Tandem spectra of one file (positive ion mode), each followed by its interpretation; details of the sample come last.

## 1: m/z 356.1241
{{227.0814, 100} (C13H11N2O2+ (C5H7NO3 lost)); {255.0763, 87} (C14H11N2O3+ (C4H7NO2 lost)); {338.1108, 14}; {120.0810, 6} (C8H10N+); {181.0759, 5} (C12H9N2+ (C6H9NO5 lost))}
Likely formula C18H17N3O5 ([M+H]+, ion C18H18N3O5+). Confidence 1.00. Retention time: 3.9 min.
Candidates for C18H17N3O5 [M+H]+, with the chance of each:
- CC(=O)c1nc(C(=O)NC(C(=O)O)C(C)O)cc2c1[nH]c1ccccc12 (in silico): 0.21
- none of these: 0.79

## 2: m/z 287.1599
{{72.0814, 100} (C4H10N+); {184.1332, 48} (C10H18NO2+ (C3H5NO3 lost)); {85.0653, 24} (C5H9O+); {76.0399, 17} (C2H6NO2+); {57.0706, 15} (C4H9+)}
Likely formula C13H22N2O5 ([M+H]+, ion C13H23N2O5+). Confidence 0.99. Retention time: 3.4 min.

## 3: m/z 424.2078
{{279.1337, 100} (C14H19N2O4+ (C6H11NO3 lost)); {211.0712, 72} (C9H11N2O4+); {140.0709, 32} (C7H10NO2+); {69.0705, 30} (C5H9+); {72.0814, 17} (C4H10N+); {378.2020, 14}; {86.0970, 13} (C5H12N+); {265.1186, 12} (C13H17N2O4+ (C7H13NO3 lost)); {166.0502, 9} (C8H8NO3+); {237.0874, 9} (C11H13N2O4+ (C9H17NO3 lost)); {114.0551, 8} (C5H8NO2+); {318.0973, 6}; {388.1381, 6}; {98.0243, 6} (C4H4NO2+)}
Likely formula C20H29N3O7 ([M+H]+, ion C20H30N3O7+). Class: Carboxylic acids and derivatives. Confidence 0.91. Retention time: 4.0 min.

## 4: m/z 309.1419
{{309.1413, 100} (C13H22N2NaO5+ (precursor)); {81.0704, 85} (C6H9+); {263.0822, 58}; {109.0651, 49} (C7H9O+); {93.0703, 36} (C7H9+); {123.0806, 31} (C8H11O+ (C5H11N2NaO4 lost)); {67.0550, 30} (C5H7+); {245.1286, 30}; {79.0548, 26} (C6H7+); {291.1950, 26}; {107.0858, 25} (C8H11+); {95.0859, 24} (C7H11+); {95.0496, 24} (C6H7O+); {281.0927, 23}}
Likely formula C13H22N2O5 ([M+Na]+, ion C13H22N2NaO5+). Class: Carboxylic acids and derivatives. Another ion of the same compound would help confirm this. Confidence 0.92. Retention time: 3.4 min.

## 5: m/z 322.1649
{{86.0969, 100} (C5H12N+); {258.1487, 77} (C16H20NO2+ (CH2O2 + H2O lost)); {120.0809, 68} (C8H10N+); {145.0648, 43} (C10H9O+ (C7H15NO4 lost)); {173.0597, 31} (C11H9O2+ (C6H15NO3 lost)); {132.1022, 29} (C6H14NO2+ (C11H10O3 lost)); {190.0859, 25} (C11H12NO2+ (C6H12O3 lost)); {233.1401, 16}; {299.0614, 13}; {149.0836, 12} (C9H11NO+•); {166.0859, 11} (C9H12NO2+ (C8H12O3 lost)); {69.0704, 10} (C5H9+); {322.1633, 10} (C17H24NO5+ (precursor)); {117.0700, 9} (C9H9+)}
Likely formula C17H23NO5 ([M+H]+, ion C17H24NO5+). Class: Carboxylic acids and derivatives. Confidence 0.99. Retention time: 4.0 min.
Candidates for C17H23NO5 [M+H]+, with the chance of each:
- CCC(C)C(NC(=O)CC(Cc1ccccc1)C(=O)O)C(=O)O (in silico): 0.12
- CCC(C)C(NC(=O)C(CC(=O)O)Cc1ccccc1)C(=O)O (in silico): 0.06
- none of these: 0.82

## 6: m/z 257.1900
{{145.1012, 100} (C11H13+ (C7H12O lost)); {131.0855, 54} (C10H11+ (C8H14O lost)); {257.1899, 52} (C18H25O+ (precursor)); {159.1168, 40} (C12H15+ (C6H10O lost)); {157.1013, 30} (C12H13+ (C6H12O lost)); {171.1165, 29} (C13H15+ (C5H10O lost)); {239.1787, 27}; {195.0629, 26}; {197.1329, 22} (C15H17+ (C3H8O lost)); {117.0703, 21} (C9H9+ (C9H16O lost)); {169.0835, 20}; {143.0856, 20} (C11H11+ (C7H14O lost)); {169.1010, 17} (C13H13+ (C5H12O lost)); {67.0548, 17} (C5H7+ (C13H18O lost))}
The ion is C18H25O+. Confidence 1.00. Retention time: 3.9 min.

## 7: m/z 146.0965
{{146.0964, 100} (C10H12N+ (precursor)); {131.0729, 28} (C9H9N+•); {118.0652, 14} (C8H8N+ (C2H4 lost)); {117.0575, 6} (C8H7N+•); {118.0864, 5}; {129.0700, 2} (C10H9+ (NH3 lost)); {55.9351, 1}; {74.0608, 1}; {144.0806, 1}; {130.0655, 1} (C9H8N+ (CH4 lost)); {56.0502, 1} (C3H6N+ (C7H6 lost))}
The ion is C10H12N+. Confidence 1.00. Retention time: 3.9 min.

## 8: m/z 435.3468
{{69.0705, 100} (C5H9+); {81.0704, 67} (C6H9+); {67.0549, 64} (C5H7+); {95.0860, 62} (C7H11+); {93.0702, 50} (C7H9+); {55.0549, 46} (C4H7+); {107.0857, 45} (C8H11+); {71.0862, 45} (C5H11+); {97.1016, 43} (C7H13+); {139.1120, 42} (C9H15O+); {121.1011, 38} (C9H13+); {125.0961, 33} (C8H13O+); {99.0806, 30} (C6H11O+); {119.0852, 29} (C9H11+)}
Formula only (level 4): ion C27H47O4+; adduct uncertain. Retention time: 4.1 min.

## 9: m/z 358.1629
{{358.1631, 100} (C18H25NNaO5+ (precursor)); {211.0940, 21} (C9H16NaO4+ (C9H9NO lost)); {210.1486, 20} (C12H20NO2+ (C6H5NaO3 lost)); {211.1532, 19}; {188.0676, 19}; {268.1337, 17} (C17H18NO2+ (CH7NaO3 lost)); {255.1572, 15}; {298.1439, 14} (C18H20NO3+ (H5NaO2 lost)); {168.0811, 11} (C12H10N+ (C6H15NaO5 lost)); {224.2656, 8}; {256.1315, 7} (C14H19NNaO2+ (C4H6O3 lost)); {312.1609, 6}; {294.0854, 6}; {74.0968, 6} (C4H12N+)}
Likely formula C18H25NO5 ([M+Na]+, ion C18H25NNaO5+). Class: Carboxylic acids and derivatives. Another ion of the same compound would help confirm this. Confidence 0.93. Retention time: 3.8 min.

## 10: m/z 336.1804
{{136.0757, 100} (C8H10NO+); {182.0811, 48} (C9H12NO3+ (C9H14O2 lost)); {165.0546, 45} (C9H9O3+ (C9H17NO2 lost)); {109.1015, 19}; {67.0549, 16} (C5H7+); {123.0441, 5} (C7H7O2+); {119.0493, 5} (C8H7O+); {147.0439, 5} (C9H7O2+ (C9H19NO3 lost)); {290.1752, 5} (C17H24NO3+ (CH2O2 lost))}
Level 3: related to FA 10:1 amide of tyrosine, with +O -CH2 (+1.9793 Da). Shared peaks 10, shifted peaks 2. Ion C18H26NO5+, neutral C18H25NO5. The link is tentative. Retention time: 4.1 min.

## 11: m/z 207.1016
{{91.0546, 100} (C7H7+ (C5H8O3 lost)); {189.0912, 14} (C12H13O2+ (H2O lost)); {93.0703, 10} (C7H9+ (C5H6O3 lost)); {147.1171, 9}; {161.0958, 9} (C11H13O+ (CH2O2 lost)); {109.0287, 8} (C6H5O2+ (C6H10O lost)); {105.0701, 7} (C8H9+ (C4H6O3 lost)); {133.1009, 6} (C10H13+ (C2H2O3 lost)); {119.0855, 6} (C9H11+ (C3H4O3 lost)); {143.0854, 6} (C11H11+ (CH2O2 + H2O lost)); {107.0496, 6} (C7H7O+ (C5H8O2 lost)); {79.0548, 5} (C6H7+ (C6H8O3 lost)); {189.0539, 4}}
The ion is C12H15O3+. Confidence 1.00. Retention time: 3.4 min.

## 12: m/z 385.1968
{{182.0811, 100} (C9H12NO3+); {210.0758, 68} (C10H12NO4+ (C8H17NO3 lost)); {339.1912, 47}; {226.1070, 30} (C11H16NO4+ (C7H13NO3 lost)); {248.0948, 26}; {208.0962, 22}; {341.1720, 17} (C16H25N2O6+ (C2H4O lost)); {138.0915, 16} (C8H12NO+); {295.1658, 15} (C15H23N2O4+ (C3H6O3 lost)); {86.0968, 11} (C5H12N+); {210.1129, 10} (C11H16NO3+ (C7H13NO4 lost)); {219.0911, 10}; {57.0342, 9} (C3H5O+); {180.1021, 9} (C10H14NO2+)}
Likely formula C18H28N2O7 ([M+H]+, ion C18H29N2O7+). Class: Carboxylic acids and derivatives. Confidence 0.95. Retention time: 3.7 min.

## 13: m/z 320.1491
{{302.1386, 100} (C17H20NO4+ (H2O lost)); {274.1426, 90}; {302.1014, 77}; {190.0861, 70} (C11H12NO2+ (C6H10O3 lost)); {246.1491, 63} (C15H20NO2+ (C2H2O3 lost)); {290.1383, 50}; {320.1505, 46} (C17H22NO5+ (precursor)); {218.0808, 45} (C12H12NO3+ (C5H10O2 lost)); {206.0811, 39} (C11H12NO3+ (C6H10O2 lost)); {204.0652, 39} (C11H10NO3+ (C6H12O2 lost)); {176.0699, 19}; {188.0702, 18} (C11H10NO2+ (C6H12O3 lost)); {228.1396, 17} (C15H18NO+ (C2H4O4 lost)); {274.1077, 17} (C15H16NO4+ (C2H6O lost))}
The ion is C17H22NO5+. Confidence 0.99. Retention time: 3.5 min.

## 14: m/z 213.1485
{{81.0704, 100} (C6H9+ (C6H12O3 lost)); {67.0549, 77} (C5H7+ (C7H14O3 lost)); {93.0703, 72} (C7H9+ (C5H12O3 lost)); {107.0858, 42} (C8H11+ (C4H10O3 lost)); {149.1326, 39} (C11H17+ (CH2O2 + H2O lost)); {95.0859, 31} (C7H11+ (C5H10O3 lost)); {69.0705, 27} (C5H9+ (C7H12O3 lost)); {79.0548, 25} (C6H7+ (C6H14O3 lost)); {159.1169, 23} (C12H15+ (3 H2O lost)); {83.0860, 21} (C6H11+ (C6H10O3 lost)); {135.1173, 18} (C10H15+ (C2H6O3 lost)); {133.1007, 18} (C10H13+ (C2H8O3 lost)); {121.1013, 17} (C9H13+ (C3H8O3 lost)); {91.0547, 17} (C7H7+ (C5H14O3 lost))}
The ion is C12H21O3+. Confidence 1.00. Retention time: 4.1 min.
Candidates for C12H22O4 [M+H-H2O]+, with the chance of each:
- Dodecanedioic acid, O=C(O)CCCCCCCCCCC(=O)O: 0.13
- none of these: 0.87

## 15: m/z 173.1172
{{67.0549, 100} (C5H7+ (C4H10O3 lost)); {109.1015, 88} (C8H13+ (CH2O2 + H2O lost)); {117.0701, 41}; {131.0856, 16}; {81.0705, 10} (C6H9+ (C3H8O3 lost)); {83.0862, 10} (C6H11+ (C3H6O3 lost)); {55.0549, 8} (C4H7+ (C5H10O3 lost)); {59.0499, 8} (C3H7O+ (C6H10O2 lost)); {91.0546, 7} (C7H7+ (C2H10O3 lost)); {173.1168, 7} (C9H17O3+ (precursor)); {119.0856, 7} (C9H11+ (3 H2O lost)); {115.0542, 6}; {85.0653, 4} (C5H9O+ (C4H8O2 lost))}
The ion is C9H17O3+. Confidence 1.00. Retention time: 4.1 min.

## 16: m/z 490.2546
{{86.0969, 100} (C5H12N+); {120.0810, 45} (C8H10N+); {116.0707, 21} (C5H10NO2+); {234.1123, 18} (C13H16NO3+); {262.1069, 18}; {70.0658, 15} (C4H8N+); {218.8078, 14}; {216.1019, 11} (C13H14NO2+); {244.0957, 6}; {69.0704, 6} (C5H9+); {229.1543, 6} (C11H21N2O3+); {218.8338, 4}; {74.0968, 4} (C4H12N+)}
The ion is C25H36N3O7+. Confidence 0.99. Retention time: 3.7 min.

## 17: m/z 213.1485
{{99.0807, 100} (C6H11O+ (C6H10O2 lost)); {71.0861, 98} (C5H11+ (C7H10O3 lost)); {195.1378, 43} (C12H19O2+ (H2O lost)); {79.0547, 33} (C6H7+ (C6H14O3 lost)); {149.1324, 31} (C11H17+ (CH2O2 + H2O lost)); {93.0703, 20} (C7H9+ (C5H12O3 lost)); {167.1430, 20} (C11H19O+ (CH2O2 lost)); {107.0857, 13} (C8H11+ (C4H10O3 lost)); {81.0704, 13} (C6H9+ (C6H12O3 lost)); {97.0650, 11} (C6H9O+ (C6H12O2 lost)); {177.1269, 11} (C12H17O+ (2 H2O lost)); {69.0340, 10} (C4H5O+ (C8H16O2 lost)); {69.0705, 9} (C5H9+ (C7H12O3 lost)); {135.1163, 8} (C10H15+ (C2H6O3 lost))}
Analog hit: FA 18:2;O | [M+H]+ | delta -84.0939 | -C6H12. 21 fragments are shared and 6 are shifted. Likely C12H20O3, observed as [M+H]+. The link is tentative. Retention time: 3.4 min.

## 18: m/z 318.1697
{{120.0809, 100} (C8H10N+ (C10H14O4 lost)); {272.1638, 15}; {91.0547, 11} (C7H7+); {226.2162, 5}; {58.0658, 4} (C3H8N+)}
The ion is C18H24NO4+. Class: Carboxylic acids and derivatives. Confidence 1.00. Retention time: 3.8 min.

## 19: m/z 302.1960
{{86.0969, 100} (C5H12N+); {132.1018, 18} (C6H14NO2+ (C9H14O3 lost)); {238.1805, 15} (C14H24NO2+ (CH2O2 + H2O lost)); {256.0977, 9}; {284.0914, 8}; {125.0960, 7} (C8H13O+ (C7H15NO4 lost)); {256.1325, 7}; {97.1015, 6} (C7H13+)}
Likely formula C15H27NO5 ([M+H]+, ion C15H28NO5+). Class: Carboxylic acids and derivatives. Confidence 0.96. Retention time: 3.6 min.
Candidates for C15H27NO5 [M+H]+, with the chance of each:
- 9-[[(1S)-1-carboxy-3-methylbutyl]amino]-9-oxononanoic acid, CC(C)CC(NC(=O)CCCCCCCC(=O)O)C(=O)O (in silico): 0.15
- CCC(C)C(NC(=O)CCCCCCCC(=O)O)C(=O)O (in silico): 0.06
- none of these: 0.79

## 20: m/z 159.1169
{{159.1168, 100} (C12H15+ (precursor)); {131.0856, 52} (C10H11+ (C2H4 lost)); {117.0701, 47} (C9H9+ (C3H6 lost)); {91.0547, 12} (C7H7+ (C5H8 lost)); {105.0702, 12} (C8H9+ (C4H6 lost)); {55.9351, 6}; {81.0705, 5} (C6H9+ (C6H6 lost)); {79.0548, 5} (C6H7+ (C6H8 lost)); {67.0549, 4} (C5H7+ (C7H8 lost)); {146.9613, 4}; {144.0937, 3}; {93.0703, 3} (C7H9+ (C5H6 lost)); {128.9508, 3}; {157.1014, 3}}
The ion is C12H15+. Confidence 1.00. Retention time: 4.1 min.

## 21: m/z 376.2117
{{136.0758, 100} (C8H10NO+); {182.0813, 44} (C9H12NO3+ (C12H18O2 lost)); {165.0547, 44} (C9H9O3+); {81.0704, 8} (C6H9+); {93.0704, 7} (C7H9+); {330.2067, 7} (C20H28NO3+ (CH2O2 lost)); {67.0549, 6} (C5H7+); {147.0445, 6} (C9H7O2+); {123.0442, 6} (C7H7O2+); {119.0491, 6} (C8H7O+); {91.0546, 5} (C7H7+); {330.1608, 4}; {149.1327, 4}}
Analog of FA 10:1 amide of tyrosine; mass difference +42.0106, +C2H2O. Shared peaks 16, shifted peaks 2. Ion C21H30NO5+, neutral C21H29NO5. The formula is firmer than the structure. Retention time: 4.1 min.

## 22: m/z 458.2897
{{136.0757, 100} (C8H10NO+); {182.0813, 31} (C9H12NO3+); {165.0547, 30} (C9H9O3+); {327.0974, 12}; {86.0969, 11} (C5H12N+); {440.1794, 9}; {299.1027, 8}; {277.2162, 8} (C18H29O2+ (C9H11NO3 lost)); {309.0875, 7}; {67.0547, 7} (C5H7+); {74.0970, 6} (C4H12N+); {91.0545, 6} (C7H7+); {71.0861, 6} (C5H11+); {119.0494, 6} (C8H7O+)}
Likely formula C27H39NO5 ([M+H]+, ion C27H40NO5+). Class: Carboxylic acids and derivatives. Confidence 0.89. Retention time: 4.0 min.

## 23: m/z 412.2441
{{86.0969, 100} (C5H12N+); {140.0705, 70} (C7H10NO2+); {116.0707, 62} (C5H10NO2+); {70.0657, 35} (C4H8N+); {168.0652, 31} (C8H10NO3+); {253.1544, 24} (C13H21N2O3+ (C7H13NO3 lost)); {221.7963, 10}; {152.0702, 10} (C8H10NO2+); {156.1018, 5} (C8H14NO2+); {74.0970, 5} (C4H12N+); {132.1016, 5} (C6H14NO2+); {69.0705, 5} (C5H9+)}
Likely formula C20H33N3O6 ([M+H]+, ion C20H34N3O6+). Confidence 0.96. Retention time: 3.7 min.

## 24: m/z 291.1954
{{291.1959, 100} (C18H27O3+ (precursor)); {149.0960, 72} (C10H13O+ (C8H14O2 lost)); {273.1858, 39} (C18H25O2+ (H2O lost)); {135.0805, 36} (C9H11O+ (C9H16O2 lost)); {109.0649, 32} (C7H9O+ (C11H18O2 lost)); {93.0701, 30} (C7H9+ (C11H18O3 lost)); {119.0858, 28} (C9H11+ (C9H16O3 lost)); {81.0705, 28} (C6H9+); {131.0855, 28} (C10H11+ (C8H16O3 lost)); {57.0342, 28} (C3H5O+); {123.0806, 26} (C8H11O+ (C10H16O2 lost)); {105.0703, 26} (C8H9+ (C10H18O3 lost)); {107.0857, 24} (C8H11+ (C10H16O3 lost)); {263.0825, 24}}
The ion is C18H27O3+. Confidence 1.00. Retention time: 3.6 min.

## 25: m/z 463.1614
{{320.1029, 100} (C18H14N3O3+ (C6H9NO3 lost)); {309.0869, 76} (C17H13N2O4+ (C7H10N2O2 lost)); {263.0812, 55} (C16H11N2O2+); {281.0921, 35} (C16H13N2O3+ (C8H10N2O3 lost)); {348.0977, 15}; {86.0966, 6} (C5H12N+); {70.0657, 5} (C4H8N+); {320.1463, 4}}
Likely formula C24H22N4O6 ([M+H]+, ion C24H23N4O6+). Confidence 0.92. Retention time: 4.0 min.
Candidates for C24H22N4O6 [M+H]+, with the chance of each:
- O=C(NCC(=O)N1CCCC1C(=O)O)c1cc2c([nH]c3ccccc32)c(-c2ccc(CO)o2)n1 (in silico): 0.20
- none of these: 0.80

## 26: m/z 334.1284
{{242.1173, 100} (C15H16NO2+ (C2H4O4 lost)); {72.0814, 71} (C4H10N+); {188.0703, 49} (C11H10NO2+ (C6H10O4 lost)); {270.1115, 44}; {200.0710, 33} (C12H10NO2+ (C5H10O4 lost)); {161.0597, 27} (C10H9O2+ (C7H11NO4 lost)); {189.0548, 26} (C11H9O3+ (C6H11NO3 lost)); {91.0546, 16} (C7H7+); {288.1231, 15} (C16H18NO4+ (CH2O2 lost)); {55.0549, 12} (C4H7+); {316.1180, 12} (C17H18NO5+ (H2O lost)); {270.1454, 10}; {288.0865, 8} (C15H14NO5+ (C2H6O lost)); {202.0846, 7}}
Likely formula C17H19NO6 ([M+H]+, ion C17H20NO6+). Class: Carboxylic acids and derivatives. Confidence 0.94. Retention time: 3.7 min.
Candidates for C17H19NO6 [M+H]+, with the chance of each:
- Cc1c(O)ccc2c(CC(=O)NC(C(=O)O)C(C)C)cc(=O)oc12: 0.19
- none of these: 0.81

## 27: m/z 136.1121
{{80.0500, 100} (C5H6N+ (C4H8 lost)); {136.1121, 62} (C9H14N+ (precursor)); {94.0655, 13} (C6H8N+ (C3H6 lost)); {69.0705, 5} (C5H9+ (C4H5N lost)); {68.0501, 5} (C4H6N+ (C5H8 lost)); {91.0546, 5} (C7H7+ (C2H7N lost))}
The ion is C9H14N+. Confidence 1.00. Retention time: 3.9 min.

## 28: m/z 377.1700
{{120.0809, 100} (C8H10N+); {166.0862, 42} (C9H12NO2+); {184.0968, 28} (C9H14NO3+ (C10H11NO3 lost)); {86.0970, 9} (C5H12N+); {69.0705, 8} (C5H9+); {116.0344, 6} (C4H6NO3+)}
Likely formula C19H24N2O6 ([M+H]+, ion C19H25N2O6+). Class: Carboxylic acids and derivatives. Confidence 0.99. Retention time: 3.4 min.
Candidates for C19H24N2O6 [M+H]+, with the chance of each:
- CCC(C)C(NC(=O)C=CC(=O)O)C(=O)NC(Cc1ccccc1)C(=O)O (in silico): 0.10
- none of these: 0.90

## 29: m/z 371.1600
{{162.0912, 100} (C10H12NO+); {325.1540, 84}; {134.0964, 36} (C9H12N+); {190.1224, 36} (C12H16NO+ (C8H7NO4 lost)); {212.1278, 26} (C11H18NO3+ (C9H5NO2 lost)); {121.0649, 22} (C8H9O+); {91.0582, 14}; {297.1584, 11}; {205.0967, 10}; {86.0968, 10} (C5H12N+); {182.0817, 7} (C9H12NO3+ (C11H11NO2 lost)); {283.1069, 7}; {285.0109, 6}; {144.0650, 5} (C6H10NO3+)}
Likely formula C20H22N2O5 ([M+H]+, ion C20H23N2O5+). Confidence 0.99. Retention time: 3.5 min.

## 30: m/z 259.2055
{{259.2052, 100} (C18H27O+ (precursor)); {105.0702, 51} (C8H9+ (C10H18O lost)); {147.1168, 49} (C11H15+ (C7H12O lost)); {161.1324, 44} (C12H17+ (C6H10O lost)); {241.1950, 41} (C18H25+ (H2O lost)); {145.1013, 40} (C11H13+ (C7H14O lost)); {173.1327, 36} (C13H17+ (C5H10O lost)); {143.0857, 29} (C11H11+ (C7H16O lost)); {171.0996, 28}; {91.0548, 26} (C7H7+ (C11H20O lost)); {171.1169, 25} (C13H15+ (C5H12O lost)); {117.0700, 25} (C9H9+ (C9H18O lost)); {133.1009, 24} (C10H13+ (C8H14O lost)); {81.0704, 24} (C6H9+ (C12H18O lost))}
Level 4: C18H27O+. Retention time: 4.1 min.

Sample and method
The study covers: Botrytis cinerea, Bacillus subtilis
Acquired on: Q Exactive HF
Study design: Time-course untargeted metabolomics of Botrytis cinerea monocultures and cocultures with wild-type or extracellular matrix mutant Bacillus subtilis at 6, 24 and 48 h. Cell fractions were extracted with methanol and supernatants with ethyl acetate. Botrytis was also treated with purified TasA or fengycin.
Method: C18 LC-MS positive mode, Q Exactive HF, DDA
Project: Botrytis-Bacillus - Interaction
Accession: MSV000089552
